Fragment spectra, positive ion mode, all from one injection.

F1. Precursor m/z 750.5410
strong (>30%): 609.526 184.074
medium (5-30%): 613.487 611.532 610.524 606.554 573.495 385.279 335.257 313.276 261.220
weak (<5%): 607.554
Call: Ion formula C43H77NO7P+; adduct and structure open. RT = 9.4 min

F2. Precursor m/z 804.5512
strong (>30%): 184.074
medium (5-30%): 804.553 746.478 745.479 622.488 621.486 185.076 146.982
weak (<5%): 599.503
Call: Lipid PC 38:7 (C46H78NO8P, [M+H]+); chains and positions are not fixed. RT = 9.5 min

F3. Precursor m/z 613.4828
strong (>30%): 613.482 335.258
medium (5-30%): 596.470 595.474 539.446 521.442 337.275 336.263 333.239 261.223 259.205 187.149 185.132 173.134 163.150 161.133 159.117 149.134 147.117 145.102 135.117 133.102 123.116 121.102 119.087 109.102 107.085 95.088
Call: Likely formula C39H64O5 ([M+H]+, ion C39H65O5+). RT = 9.6 min

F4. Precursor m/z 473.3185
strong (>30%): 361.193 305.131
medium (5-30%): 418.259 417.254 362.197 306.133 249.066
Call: Likely formula C29H45O3P ([M+H]+, ion C29H46O3P+). RT = 9.8 min.
Chance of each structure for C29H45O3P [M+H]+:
  CC(C)(C)c1ccc(OP(C)(=O)Oc2ccc(C(C)(C)C)cc2C(C)(C)C)c(C(C)(C)C)c1 (0.25)
  bis(2,4-ditert-butylphenyl) methyl phosphite, COP(Oc1ccc(C(C)(C)C)cc1C(C)(C)C)Oc1ccc(C(C)(C)C)cc1C(C)(C)C (0.14)
  Cc1cc(C(C)(C)C)c(OP(O)Oc2ccc(C(C)(C)C)cc2C(C)(C)C)c(C(C)(C)C)c1 (0.11)
  not listed (0.50)

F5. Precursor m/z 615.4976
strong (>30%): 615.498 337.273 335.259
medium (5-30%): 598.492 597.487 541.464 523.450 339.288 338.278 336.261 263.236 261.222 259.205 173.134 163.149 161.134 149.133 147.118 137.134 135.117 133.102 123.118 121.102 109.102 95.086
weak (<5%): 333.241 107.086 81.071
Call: Fragment formulas: 597.487 C39H65O4+, 337.273 C21H37O3+, 335.259 C21H35O3+. Tentative composition C39H67O5+. RT = 9.9 min

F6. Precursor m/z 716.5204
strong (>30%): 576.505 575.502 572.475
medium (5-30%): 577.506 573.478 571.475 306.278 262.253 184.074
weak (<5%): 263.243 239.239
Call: Ion formula C39H75NO8P+; adduct and structure open. Class: Glycerophospholipids. RT = 10.0 min

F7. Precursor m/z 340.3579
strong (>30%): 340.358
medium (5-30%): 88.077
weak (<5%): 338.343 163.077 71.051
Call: Likely formula C22H45NO ([M+H]+, ion C22H46NO+). RT = 10.0 min.
Chance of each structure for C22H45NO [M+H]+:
  N-octadecylbutanamide, CCCCCCCCCCCCCCCCCCNC(=O)CCC (0.35)
  4-octadecylmorpholine, CCCCCCCCCCCCCCCCCCN1CCOCC1 (0.04)
  Docosanamide, CCCCCCCCCCCCCCCCCCCCCC(N)=O (0.04)
  2-methyl-N-octadecylpropanamide, CCCCCCCCCCCCCCCCCCNC(=O)C(C)C (0.03)
  not listed (0.54)

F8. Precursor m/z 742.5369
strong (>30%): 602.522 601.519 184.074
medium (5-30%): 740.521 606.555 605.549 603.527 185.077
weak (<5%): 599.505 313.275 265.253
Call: Ion formula C41H77NO8P+; adduct and structure open. RT = 10.0 min

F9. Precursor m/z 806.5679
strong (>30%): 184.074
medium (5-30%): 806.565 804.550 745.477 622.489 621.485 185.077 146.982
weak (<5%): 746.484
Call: Assigned ions: 621.485 C34H70O7P+, 184.074 C5H15NO4P+. Likely formula C46H80NO8P ([M+H]+, ion C46H81NO8P+). Class: Glycerophospholipids. RT = 10.1 min

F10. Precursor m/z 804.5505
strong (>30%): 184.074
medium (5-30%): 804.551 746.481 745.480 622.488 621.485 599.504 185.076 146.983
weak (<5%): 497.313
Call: Ion formula C44H80NNaO8P+; adduct and structure open. Class: Glycerophospholipids. RT = 10.1 min

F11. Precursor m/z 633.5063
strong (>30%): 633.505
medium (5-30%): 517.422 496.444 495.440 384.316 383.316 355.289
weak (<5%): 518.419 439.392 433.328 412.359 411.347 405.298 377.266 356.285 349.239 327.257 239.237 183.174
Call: Assigned ions: 517.422 C31H58NaO4+, 377.266 C21H38NaO4+. Likely formula C37H70O6 ([M+Na]+, ion C37H70NaO6+). RT = 10.4 min

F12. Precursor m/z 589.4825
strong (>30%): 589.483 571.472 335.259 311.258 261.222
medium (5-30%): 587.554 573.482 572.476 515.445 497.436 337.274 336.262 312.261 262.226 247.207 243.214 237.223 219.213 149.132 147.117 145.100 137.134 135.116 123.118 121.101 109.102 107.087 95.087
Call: Likely formula C37H64O5 ([M+H]+, ion C37H65O5+). RT = 10.4 min

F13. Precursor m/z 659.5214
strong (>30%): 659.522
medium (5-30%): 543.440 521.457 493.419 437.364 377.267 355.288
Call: Likely formula C39H72O6 ([M+Na]+, ion C39H72NaO6+). RT = 10.4 min

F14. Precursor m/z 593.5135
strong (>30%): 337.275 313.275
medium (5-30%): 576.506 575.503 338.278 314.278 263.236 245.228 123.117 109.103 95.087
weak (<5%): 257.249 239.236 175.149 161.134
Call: Fragment formulas: 575.503 C37H67O4+, 337.275 C21H37O3+, 313.275 C19H37O3+, 263.236 C18H31O+, 245.228 C18H29+, 95.087 C7H11+. Likely formula C37H68O5 ([M+H]+, ion C37H69O5+). Class: Glycerolipids. RT = 10.6 min

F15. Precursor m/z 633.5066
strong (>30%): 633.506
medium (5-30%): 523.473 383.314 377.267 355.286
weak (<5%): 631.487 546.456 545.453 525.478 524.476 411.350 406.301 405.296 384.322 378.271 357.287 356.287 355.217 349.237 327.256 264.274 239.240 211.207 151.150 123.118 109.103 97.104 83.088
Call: Main product ions: 383.314 C21H44NaO4+, 377.267 C21H38NaO4+, 355.286 C21H39O4+. Likely formula C37H70O6 ([M+Na]+, ion C37H70NaO6+). RT = 10.8 min

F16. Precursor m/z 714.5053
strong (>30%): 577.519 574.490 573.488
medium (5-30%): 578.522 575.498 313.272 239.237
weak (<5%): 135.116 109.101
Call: Lipid: PE 34:3 (C39H72NO8P, [M+H]+). Only the total of carbons and double bonds is known. RT = 10.9 min

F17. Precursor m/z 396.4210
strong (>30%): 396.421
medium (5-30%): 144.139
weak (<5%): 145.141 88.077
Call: Ion formula C26H54NO+; adduct and structure open. RT = 10.9 min.
Chance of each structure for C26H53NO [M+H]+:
  N-octadecyloctanamide, CCCCCCCCCCCCCCCCCCNC(=O)CCCCCCC (0.13)
  CCCCCCCCCCCCCCCCCCNC(=O)C(CCC)CCC (in silico) (0.04)
  not listed (0.83)

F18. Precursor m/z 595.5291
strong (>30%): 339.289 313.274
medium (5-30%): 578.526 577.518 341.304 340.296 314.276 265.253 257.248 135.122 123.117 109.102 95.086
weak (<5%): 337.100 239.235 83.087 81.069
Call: Tentative composition C37H71O5+. RT = 11.0 min

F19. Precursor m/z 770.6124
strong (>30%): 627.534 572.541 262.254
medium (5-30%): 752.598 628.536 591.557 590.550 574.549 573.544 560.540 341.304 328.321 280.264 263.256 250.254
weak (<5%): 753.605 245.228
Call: Lipid HexCer 38:2;O3 (C44H83NO9, [M+H]+); chains and positions are not fixed. RT = 11.0 min

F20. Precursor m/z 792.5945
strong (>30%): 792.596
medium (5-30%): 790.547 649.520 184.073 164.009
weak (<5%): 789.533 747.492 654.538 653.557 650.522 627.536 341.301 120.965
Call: ether phosphatidylcholine; PC O-38:6; C46H82NO7P; [M+H]+. RT = 11.0 min

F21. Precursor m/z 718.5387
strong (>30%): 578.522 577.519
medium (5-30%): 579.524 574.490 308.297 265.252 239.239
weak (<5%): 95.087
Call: Fragments: 577.519 C37H69O4+, 308.297 C20H38NO+, 239.239 C16H31O+. Lipid: PE 34:1 (C39H76NO8P, [M+H]+). Only the total of carbons and double bonds is known. RT = 11.2 min

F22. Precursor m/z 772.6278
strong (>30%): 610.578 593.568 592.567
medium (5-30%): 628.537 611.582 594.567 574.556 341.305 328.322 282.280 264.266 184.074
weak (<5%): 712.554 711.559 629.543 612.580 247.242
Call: Ion formula C44H86NO9+; adduct and structure open. RT = 11.2 min

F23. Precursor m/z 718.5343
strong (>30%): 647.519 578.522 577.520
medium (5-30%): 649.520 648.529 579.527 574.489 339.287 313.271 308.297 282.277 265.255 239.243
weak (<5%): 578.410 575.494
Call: Ion formula C39H77NO8P+; adduct and structure open. RT = 11.7 min

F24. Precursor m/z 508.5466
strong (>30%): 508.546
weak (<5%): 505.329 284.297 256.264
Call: Peaks explained: 284.297 C18H38NO+, 256.264 C16H34NO+. Likely formula C34H69NO ([M+H]+, ion C34H70NO+). RT = 12.0 min.
Chance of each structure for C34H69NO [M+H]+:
  N-octadecylhexadecanamide, CCCCCCCCCCCCCCCCCCNC(=O)CCCCCCCCCCCCCCC (0.46)
  not listed (0.54)

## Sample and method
Source given for the study: food metagenome
MS platform: maXis
Preparation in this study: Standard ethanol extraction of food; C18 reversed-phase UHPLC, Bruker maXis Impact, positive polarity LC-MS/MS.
Material: food
Food item: Salted Plantain Chips
Method: C18 RP-UHPLC, positive polarity, maXis Impact
Extract: ethanol
Project: GFOP - Food - Plate9 complex
Repository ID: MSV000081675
